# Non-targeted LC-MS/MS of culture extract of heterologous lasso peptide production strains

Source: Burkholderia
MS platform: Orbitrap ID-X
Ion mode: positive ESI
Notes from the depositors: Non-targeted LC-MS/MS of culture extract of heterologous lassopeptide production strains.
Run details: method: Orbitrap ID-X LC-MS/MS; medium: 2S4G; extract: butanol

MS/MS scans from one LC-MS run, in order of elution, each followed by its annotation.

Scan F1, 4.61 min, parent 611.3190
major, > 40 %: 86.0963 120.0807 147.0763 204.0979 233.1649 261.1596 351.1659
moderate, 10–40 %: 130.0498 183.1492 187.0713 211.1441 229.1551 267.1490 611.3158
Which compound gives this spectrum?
Ion C31H43N6O7+, likely [M+H]+ of C31H42N6O7; structure open. Class: Polypeptides.
Assigned peaks: m/z 86.0963 C5H12N+; m/z 120.0807 C8H10N+; m/z 130.0498 C5H8NO3+; m/z 147.0763 C5H11N2O3+; m/z 183.1492 C10H19N2O+; m/z 187.0713 C7H11N2O4+; m/z 204.0979 C7H14N3O4+; m/z 211.1441 C11H19N2O2+; m/z 229.1551 C11H21N2O3+; m/z 233.1649 C14H21N2O+; m/z 261.1596 C15H21N2O2+; m/z 267.1490 C17H19N2O+; m/z 351.1659 C16H23N4O5+; m/z 611.3158 C31H43N6O7+ (precursor)

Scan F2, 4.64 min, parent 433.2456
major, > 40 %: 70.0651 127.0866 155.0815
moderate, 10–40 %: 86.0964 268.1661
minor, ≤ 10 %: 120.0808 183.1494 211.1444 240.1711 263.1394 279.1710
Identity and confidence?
Ion C22H33N4O5+, likely [M+H]+ of C22H32N4O5; structure open. Class: Polypeptides.
Assigned peaks: m/z 70.0651 C4H8N+; m/z 86.0964 C5H12N+; m/z 120.0808 C8H10N+; m/z 127.0866 C6H11N2O+; m/z 155.0815 C7H11N2O2+; m/z 183.1494 C10H19N2O+; m/z 240.1711 C12H22N3O2+ (loss of C10H11NO3); m/z 268.1661 C13H22N3O3+ (loss of C9H11NO2)

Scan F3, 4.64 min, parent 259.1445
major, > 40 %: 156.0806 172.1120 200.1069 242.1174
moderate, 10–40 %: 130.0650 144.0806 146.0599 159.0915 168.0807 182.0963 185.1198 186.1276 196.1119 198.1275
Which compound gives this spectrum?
The ion is C15H19N2O2+.
Assigned peaks: m/z 130.0650 C9H8N+ (loss of C6H11NO2); m/z 144.0806 C10H10N+ (loss of C5H9NO2); m/z 146.0599 C9H8NO+ (loss of C6H11NO); m/z 156.0806 C11H10N+ (loss of C4H9NO2); m/z 159.0915 C10H11N2+ (loss of C5H8O2); m/z 168.0807 C12H10N+ (loss of C3H9NO2); m/z 172.1120 C12H14N+ (loss of C3H5NO2); m/z 182.0963 C13H12N+ (loss of C2H7NO2); m/z 185.1198 C13H15N+•; m/z 186.1276 C13H16N+ (loss of C2H3NO2); m/z 196.1119 C14H14N+ (loss of CH5NO2); m/z 198.1275 C14H16N+ (loss of CH3NO2); m/z 200.1069 C13H14NO+ (loss of C2H5NO); m/z 242.1174 C15H16NO2+ (loss of NH3)

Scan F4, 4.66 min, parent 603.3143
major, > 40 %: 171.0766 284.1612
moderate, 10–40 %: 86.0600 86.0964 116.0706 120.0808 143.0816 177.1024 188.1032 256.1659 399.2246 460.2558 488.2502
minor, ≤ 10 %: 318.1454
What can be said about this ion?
Ion C29H43N6O8+, likely [M+H]+ of C29H42N6O8; structure open.
Assigned peaks: m/z 86.0600 C4H8NO+; m/z 86.0964 C5H12N+; m/z 116.0706 C5H10NO2+; m/z 120.0808 C8H10N+; m/z 143.0816 C6H11N2O2+; m/z 171.0766 C7H11N2O3+; m/z 177.1024 C10H13N2O+; m/z 188.1032 C7H14N3O3+; m/z 256.1659 C12H22N3O3+; m/z 284.1612 C13H22N3O4+; m/z 318.1454 C16H20N3O4+; m/z 399.2246 C18H31N4O6+; m/z 460.2558 C23H34N5O5+ (loss of C6H9NO3); m/z 488.2502 C24H34N5O6+ (loss of C5H9NO2)

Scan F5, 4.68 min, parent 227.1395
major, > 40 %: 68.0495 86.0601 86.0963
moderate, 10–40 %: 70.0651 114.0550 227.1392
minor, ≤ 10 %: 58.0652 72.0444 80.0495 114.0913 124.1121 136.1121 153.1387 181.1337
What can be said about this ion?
Tentative: cyclo(L-Leu-L-4-Hyp) (C11H18N2O3, [M+H]+), CC(C)CC1NC(=O)C2CC(O)CN2C1=O, or a close isomer. Compound class: Organic acids and derivatives > Carboxylic acids and derivatives.
Assigned peaks: m/z 58.0652 C3H8N+ (loss of C8H11NO3); m/z 68.0495 C4H6N+ (loss of C7H13NO3); m/z 70.0651 C4H8N+ (loss of C7H11NO3); m/z 72.0444 C3H6NO+ (loss of C8H13NO2); m/z 80.0495 C5H6N+ (loss of C6H13NO3); m/z 86.0601 C4H8NO+ (loss of C7H11NO2); m/z 86.0963 C5H12N+ (loss of C6H7NO3); m/z 114.0550 C5H8NO2+ (loss of C6H11NO); m/z 114.0913 C6H12NO+ (loss of C5H7NO2); m/z 124.1121 C8H14N+ (loss of C3H5NO3); m/z 136.1121 C9H14N+ (loss of C2H5NO3); m/z 153.1387 C9H17N2+ (loss of C2H2O3); m/z 181.1337 C10H17N2O+ (loss of CH2O2); m/z 227.1392 C11H19N2O3+ (precursor)

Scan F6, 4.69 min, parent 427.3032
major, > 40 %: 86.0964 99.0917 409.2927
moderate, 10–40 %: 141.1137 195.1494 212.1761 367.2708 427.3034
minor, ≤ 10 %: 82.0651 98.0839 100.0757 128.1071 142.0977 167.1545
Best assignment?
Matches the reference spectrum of leupeptin. Formula C20H38N6O4, ion [M+H]+, structure CC(=O)NC(CC(C)C)C(=O)NC(CC(C)C)C(=O)NC(C=O)CCCN=C(N)N. A positional isomer or stereoisomer could give the same spectrum. Class: Organic acids and derivatives > Carboxylic acids and derivatives.
Assigned peaks: m/z 82.0651 C5H8N+; m/z 86.0964 C5H12N+; m/z 99.0917 C5H11N2+; m/z 100.0757 C5H10NO+; m/z 128.1071 C7H14NO+; m/z 141.1137 C6H13N4+; m/z 142.0977 C6H12N3O+; m/z 167.1545 C10H19N2+; m/z 195.1494 C11H19N2O+; m/z 212.1761 C11H22N3O+; m/z 367.2708 C19H35N4O3+ (loss of CH4N2O); m/z 409.2927 C20H37N6O3+ (loss of H2O); m/z 427.3034 C20H39N6O4+ (precursor)

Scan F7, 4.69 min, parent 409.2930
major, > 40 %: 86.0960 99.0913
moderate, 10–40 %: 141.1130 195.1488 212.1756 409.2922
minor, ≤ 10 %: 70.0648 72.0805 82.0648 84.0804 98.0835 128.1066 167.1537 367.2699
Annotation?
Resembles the [M+H]+ spectrum of leupeptin (CC(=O)NC(CC(C)C)C(=O)NC(CC(C)C)C(=O)NC(C=O)CCCN=C(N)N, m/z 427.3027); the precursor differs by -H2O. Ion formula C20H37N6O3+. Most simply water lost: an anhydro form, or an in-source dehydration ion of the same compound, position undetermined. The scaffold is a hypothesis. May be an in-source fragment of F6.
Assigned peaks: m/z 82.0648 C5H8N+; m/z 86.0960 C5H12N+; m/z 99.0913 C5H11N2+; m/z 128.1066 C7H14NO+; m/z 141.1130 C6H13N4+; m/z 167.1537 C10H19N2+; m/z 195.1488 C11H19N2O+; m/z 212.1756 C11H22N3O+ (loss of C9H15N3O2); m/z 367.2699 C19H35N4O3+ (loss of CH2N2); m/z 409.2922 C20H37N6O3+ (precursor)

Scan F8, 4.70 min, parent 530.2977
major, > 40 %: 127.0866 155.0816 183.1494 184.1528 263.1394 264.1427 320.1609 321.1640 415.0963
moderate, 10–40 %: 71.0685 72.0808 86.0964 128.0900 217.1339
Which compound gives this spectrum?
Ion C27H40N5O6+, likely [M+H]+ of C27H39N5O6; structure open. Class: Polypeptides.
Assigned peaks: m/z 72.0808 C4H10N+; m/z 86.0964 C5H12N+; m/z 127.0866 C6H11N2O+; m/z 155.0816 C7H11N2O2+; m/z 183.1494 C10H19N2O+; m/z 217.1339 C13H17N2O+; m/z 263.1394 C14H19N2O3+; m/z 320.1609 C16H22N3O4+
Structure candidates for C27H39N5O6 [M+H]+, most likely first: CCC(C)C(NC(=O)C1CCCN1)C(=O)NCC(=O)N1CCCC1C(=O)NC(Cc1ccccc1)C(=O)O (in silico): 0.08; CC(C)CC(NC(=O)C1CCCN1)C(=O)NCC(=O)N1CCCC1C(=O)NC(Cc1ccccc1)C(=O)O (in silico): 0.04; something else: 0.88

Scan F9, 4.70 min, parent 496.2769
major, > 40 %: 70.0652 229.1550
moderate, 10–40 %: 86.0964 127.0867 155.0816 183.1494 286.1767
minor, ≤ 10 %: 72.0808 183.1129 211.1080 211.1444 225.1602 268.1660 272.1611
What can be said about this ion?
Ion C23H38N5O7+, likely [M+H]+ of C23H37N5O7; structure open. Class: Polypeptides.
Assigned peaks: m/z 70.0652 C4H8N+; m/z 72.0808 C4H10N+; m/z 86.0964 C5H12N+; m/z 127.0867 C6H11N2O+; m/z 155.0816 C7H11N2O2+; m/z 183.1129 C9H15N2O2+; m/z 183.1494 C10H19N2O+; m/z 211.1080 C10H15N2O3+; m/z 211.1444 C11H19N2O2+; m/z 225.1602 C12H21N2O2+; m/z 229.1550 C11H21N2O3+; m/z 268.1660 C13H22N3O3+; m/z 272.1611 C12H22N3O4+; m/z 286.1767 C13H24N3O4+

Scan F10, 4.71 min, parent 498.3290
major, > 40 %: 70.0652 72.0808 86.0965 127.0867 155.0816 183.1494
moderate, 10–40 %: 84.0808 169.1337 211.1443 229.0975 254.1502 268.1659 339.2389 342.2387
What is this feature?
Ion C24H44N5O6+, likely [M+H]+ of C24H43N5O6; structure open. Class: Polypeptides.
Assigned peaks: m/z 70.0652 C4H8N+; m/z 72.0808 C4H10N+; m/z 84.0808 C5H10N+; m/z 86.0965 C5H12N+; m/z 127.0867 C6H11N2O+; m/z 155.0816 C7H11N2O2+; m/z 169.1337 C9H17N2O+; m/z 183.1494 C10H19N2O+; m/z 211.1443 C11H19N2O2+; m/z 229.0975 C13H13N2O2+; m/z 254.1502 C12H20N3O3+; m/z 268.1659 C13H22N3O3+; m/z 339.2389 C17H31N4O3+ (loss of C7H13NO3); m/z 342.2387 C17H32N3O4+ (loss of C7H12N2O2)

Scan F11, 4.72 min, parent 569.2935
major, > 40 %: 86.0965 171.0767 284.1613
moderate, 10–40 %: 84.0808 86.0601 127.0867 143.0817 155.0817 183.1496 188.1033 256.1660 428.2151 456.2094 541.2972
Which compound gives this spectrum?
Ion C25H41N6O9+, likely [M+H]+ of C25H40N6O9; structure open.
Assigned peaks: m/z 84.0808 C5H10N+; m/z 86.0601 C4H8NO+; m/z 86.0965 C5H12N+; m/z 127.0867 C6H11N2O+; m/z 143.0817 C6H11N2O2+; m/z 155.0817 C7H11N2O2+; m/z 171.0767 C7H11N2O3+; m/z 183.1496 C10H19N2O+; m/z 188.1033 C7H14N3O3+; m/z 256.1660 C12H22N3O3+; m/z 284.1613 C13H22N3O4+; m/z 428.2151 C18H30N5O7+ (loss of C7H11NO2); m/z 456.2094 C19H30N5O8+ (loss of C6H11NO); m/z 541.2972 C24H41N6O8+ (loss of CO)

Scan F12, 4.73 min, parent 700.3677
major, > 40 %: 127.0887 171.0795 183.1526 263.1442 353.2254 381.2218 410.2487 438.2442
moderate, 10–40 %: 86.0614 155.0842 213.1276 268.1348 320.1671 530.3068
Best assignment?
Unassigned.

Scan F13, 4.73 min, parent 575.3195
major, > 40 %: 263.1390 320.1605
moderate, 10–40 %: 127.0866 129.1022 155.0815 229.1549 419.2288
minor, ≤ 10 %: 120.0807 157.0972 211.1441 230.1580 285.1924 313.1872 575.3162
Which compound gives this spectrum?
Ion C28H43N6O7+, likely [M+H]+ of C28H42N6O7; structure open. Class: Polypeptides.
Assigned peaks: m/z 127.0866 C6H11N2O+; m/z 129.1022 C6H13N2O+; m/z 155.0815 C7H11N2O2+; m/z 157.0972 C7H13N2O2+; m/z 229.1549 C11H21N2O3+; m/z 263.1390 C14H19N2O3+; m/z 313.1872 C14H25N4O4+; m/z 320.1605 C16H22N3O4+; m/z 419.2288 C21H31N4O5+ (loss of C7H12N2O2); m/z 575.3162 C28H43N6O7+ (precursor)
Structure candidates for C28H42N6O7 [M+H]+, most likely first: CC(C)C(NC(=O)CN)C(=O)NC(C(=O)NCC(=O)N1CCCC1C(=O)NC(Cc1ccccc1)C(=O)O)C(C)C (in silico): 0.13; CC(C)C(N)C(=O)NCC(=O)NC(C(=O)NCC(=O)N1CCCC1C(=O)NC(Cc1ccccc1)C(=O)O)C(C)C (in silico): 0.04; something else: 0.83

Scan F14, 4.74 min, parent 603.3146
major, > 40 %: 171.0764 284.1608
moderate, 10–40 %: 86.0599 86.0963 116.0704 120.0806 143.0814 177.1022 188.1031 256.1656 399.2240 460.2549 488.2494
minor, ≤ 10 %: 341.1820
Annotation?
Ion C29H43N6O8+, likely [M+H]+ of C29H42N6O8; structure open.
Assigned peaks: m/z 86.0599 C4H8NO+; m/z 86.0963 C5H12N+; m/z 116.0704 C5H10NO2+; m/z 120.0806 C8H10N+; m/z 143.0814 C6H11N2O2+; m/z 171.0764 C7H11N2O3+; m/z 177.1022 C10H13N2O+; m/z 188.1031 C7H14N3O3+; m/z 256.1656 C12H22N3O3+; m/z 284.1608 C13H22N3O4+; m/z 341.1820 C15H25N4O5+; m/z 399.2240 C18H31N4O6+; m/z 460.2549 C23H34N5O5+ (loss of C6H9NO3); m/z 488.2494 C24H34N5O6+ (loss of C5H9NO2)

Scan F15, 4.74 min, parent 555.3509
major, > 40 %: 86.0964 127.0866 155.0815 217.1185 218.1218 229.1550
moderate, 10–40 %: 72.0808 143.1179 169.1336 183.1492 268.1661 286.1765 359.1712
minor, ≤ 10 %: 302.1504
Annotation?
Ion C26H47N6O7+, likely [M+H]+ of C26H46N6O7; structure open.
Assigned peaks: m/z 72.0808 C4H10N+; m/z 86.0964 C5H12N+; m/z 127.0866 C6H11N2O+; m/z 143.1179 C7H15N2O+; m/z 155.0815 C7H11N2O2+; m/z 169.1336 C9H17N2O+; m/z 183.1492 C10H19N2O+; m/z 217.1185 C9H17N2O4+; m/z 229.1550 C11H21N2O3+; m/z 268.1661 C13H22N3O3+; m/z 286.1765 C13H24N3O4+; m/z 302.1504 C16H20N3O3+

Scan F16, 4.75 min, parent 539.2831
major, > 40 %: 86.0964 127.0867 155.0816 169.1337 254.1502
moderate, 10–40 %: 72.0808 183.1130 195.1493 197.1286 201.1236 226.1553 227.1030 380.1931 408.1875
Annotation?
Ion C24H39N6O8+, likely [M+H]+ of C24H38N6O8; structure open. Class: Carboxylic acids and derivatives.
Assigned peaks: m/z 72.0808 C4H10N+; m/z 86.0964 C5H12N+; m/z 127.0867 C6H11N2O+; m/z 155.0816 C7H11N2O2+; m/z 169.1337 C9H17N2O+; m/z 183.1130 C9H15N2O2+; m/z 195.1493 C11H19N2O+; m/z 197.1286 C10H17N2O2+; m/z 201.1236 C9H17N2O3+; m/z 226.1553 C11H20N3O2+; m/z 227.1030 C10H15N2O4+; m/z 254.1502 C12H20N3O3+; m/z 380.1931 C17H26N5O5+ (loss of C7H13NO3); m/z 408.1875 C18H26N5O6+ (loss of C6H13NO2)

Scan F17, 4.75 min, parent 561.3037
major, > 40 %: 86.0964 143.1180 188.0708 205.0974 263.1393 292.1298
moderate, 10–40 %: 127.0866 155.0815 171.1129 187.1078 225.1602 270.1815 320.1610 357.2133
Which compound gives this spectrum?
Ion C27H41N6O7+, likely [M+H]+ of C27H40N6O7; structure open. Class: Polypeptides.
Assigned peaks: m/z 86.0964 C5H12N+; m/z 127.0866 C6H11N2O+; m/z 143.1180 C7H15N2O+; m/z 155.0815 C7H11N2O2+; m/z 171.1129 C8H15N2O2+; m/z 187.1078 C8H15N2O3+; m/z 188.0708 C11H10NO2+; m/z 205.0974 C11H13N2O2+; m/z 225.1602 C12H21N2O2+; m/z 263.1393 C14H19N2O3+; m/z 270.1815 C13H24N3O3+; m/z 292.1298 C14H18N3O4+; m/z 320.1610 C16H22N3O4+; m/z 357.2133 C16H29N4O5+

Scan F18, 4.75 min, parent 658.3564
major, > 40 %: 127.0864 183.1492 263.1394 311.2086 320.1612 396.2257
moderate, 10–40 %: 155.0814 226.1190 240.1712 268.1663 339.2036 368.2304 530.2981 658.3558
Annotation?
Ion C32H48N7O8+, likely [M+H]+ of C32H47N7O8; structure open. Class: Polypeptides.
Assigned peaks: m/z 127.0864 C6H11N2O+; m/z 155.0814 C7H11N2O2+; m/z 183.1492 C10H19N2O+; m/z 226.1190 C10H16N3O3+; m/z 240.1712 C12H22N3O2+; m/z 263.1394 C14H19N2O3+; m/z 268.1663 C13H22N3O3+; m/z 311.2086 C15H27N4O3+; m/z 339.2036 C16H27N4O4+; m/z 368.2304 C17H30N5O4+; m/z 530.2981 C27H40N5O6+ (loss of C5H8N2O2); m/z 658.3558 C32H48N7O8+ (precursor)

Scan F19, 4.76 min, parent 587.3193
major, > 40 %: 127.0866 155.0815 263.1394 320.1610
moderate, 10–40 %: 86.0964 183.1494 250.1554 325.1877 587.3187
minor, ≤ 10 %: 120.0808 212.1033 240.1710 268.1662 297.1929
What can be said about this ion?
Ion C29H43N6O7+, likely [M+H]+ of C29H42N6O7; structure open. Class: Polypeptides.
Assigned peaks: m/z 86.0964 C5H12N+; m/z 127.0866 C6H11N2O+; m/z 155.0815 C7H11N2O2+; m/z 183.1494 C10H19N2O+; m/z 212.1033 C9H14N3O3+; m/z 240.1710 C12H22N3O2+; m/z 250.1554 C13H20N3O2+; m/z 263.1394 C14H19N2O3+; m/z 268.1662 C13H22N3O3+; m/z 297.1929 C14H25N4O3+; m/z 320.1610 C16H22N3O4+; m/z 325.1877 C15H25N4O4+; m/z 587.3187 C29H43N6O7+ (precursor)
Structure candidates for C29H42N6O7 [M+H]+, most likely first: CC(C)CC(NC(=O)C1CCCN1C(=O)CN)C(=O)NCC(=O)N1CCCC1C(=O)NC(Cc1ccccc1)C(=O)O (in silico): 0.12; something else: 0.88

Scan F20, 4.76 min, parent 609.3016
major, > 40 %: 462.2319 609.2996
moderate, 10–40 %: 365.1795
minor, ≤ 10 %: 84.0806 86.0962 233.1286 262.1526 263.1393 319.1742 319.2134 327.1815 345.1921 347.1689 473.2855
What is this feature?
Ion C29H42N6NaO7+, likely [M+Na]+ of C29H42N6O7; structure open. Class: Polypeptides.
Assigned peaks: m/z 84.0806 C5H10N+; m/z 262.1526 C12H21N3NaO2+; m/z 263.1393 C14H19N2O3+; m/z 319.2134 C17H27N4O2+; m/z 462.2319 C20H33N5NaO6+ (loss of C9H9NO); m/z 609.2996 C29H42N6NaO7+ (precursor)
Structure candidates for C29H42N6O7 [M+Na]+, most likely first: CC(C)CC(NC(=O)C1CCCN1C(=O)CN)C(=O)NCC(=O)N1CCCC1C(=O)NC(Cc1ccccc1)C(=O)O (in silico): 0.05; CCC(C)C(NC(=O)C1CCCN1C(=O)CN)C(=O)NCC(=O)N1CCCC1C(=O)NC(Cc1ccccc1)C(=O)O (in silico): 0.05; something else: 0.90
